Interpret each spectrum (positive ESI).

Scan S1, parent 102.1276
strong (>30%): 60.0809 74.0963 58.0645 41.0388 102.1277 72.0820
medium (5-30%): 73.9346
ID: Ion formula C6H16N+; adduct and structure open. Likely class: Organonitrogen compounds. Elutes at 5283 s.
Annotated peaks: 102.1277: C6H16N+ (precursor); 74.0963: C4H12N+ (loss of C2H4); 60.0809: C3H10N+ (loss of C3H6); 58.0645: C3H8N+ (loss of C3H8); 41.0388: C3H5+ (loss of C3H11N)

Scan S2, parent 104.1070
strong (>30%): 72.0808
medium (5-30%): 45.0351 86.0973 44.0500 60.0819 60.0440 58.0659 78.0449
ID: Ion formula C5H14NO+; adduct and structure open. Likely class: Organonitrogen compounds. Elutes at 5295 s.
Annotated peaks: 86.0973: C5H12N+ (loss of H2O); 72.0808: C4H10N+ (loss of CH4O); 60.0440: C2H6NO+ (loss of C3H8); 58.0659: C3H8N+ (loss of C2H6O); 44.0500: C2H6N+ (loss of C3H8O)

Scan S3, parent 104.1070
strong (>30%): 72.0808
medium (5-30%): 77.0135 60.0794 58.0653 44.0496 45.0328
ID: Ion formula C5H14NO+; adduct and structure open. Elutes at 5295 s.
Annotated peaks: 72.0808: C4H10N+ (loss of CH4O); 58.0653: C3H8N+ (loss of C2H6O); 45.0328: C2H5O+ (loss of C3H9N); 44.0496: C2H6N+ (loss of C3H8O)

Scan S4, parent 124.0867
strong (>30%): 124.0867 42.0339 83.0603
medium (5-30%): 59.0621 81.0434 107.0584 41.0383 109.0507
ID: Ion formula C6H10N3+; adduct and structure open. Elutes at 5299 s.
Annotated peaks: 124.0867: C6H10N3+ (precursor); 83.0603: C4H7N2+ (loss of C2H3N); 42.0339: C2H4N+ (loss of C4H6N2); 41.0383: C3H5+ (loss of C3H5N3)

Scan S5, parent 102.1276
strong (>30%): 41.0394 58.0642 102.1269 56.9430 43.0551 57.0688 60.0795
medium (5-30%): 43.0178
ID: Ion formula C6H16N+; adduct and structure open. Likely class: Organonitrogen compounds. Elutes at 5314 s.
Annotated peaks: 102.1269: C6H16N+ (precursor); 58.0642: C3H8N+ (loss of C3H8); 57.0688: C4H9+ (loss of C2H7N); 43.0551: C3H7+ (loss of C3H9N); 41.0394: C3H5+ (loss of C3H11N)

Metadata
Species: Homo sapiens
Acquired on: 6545 Q-TOF LC/MS
Study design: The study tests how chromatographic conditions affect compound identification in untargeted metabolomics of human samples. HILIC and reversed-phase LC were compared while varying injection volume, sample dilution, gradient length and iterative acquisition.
Dose: 2 uL injection
Project: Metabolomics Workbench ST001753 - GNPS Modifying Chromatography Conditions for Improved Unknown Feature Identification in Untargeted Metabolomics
Tags: GNPS
Repository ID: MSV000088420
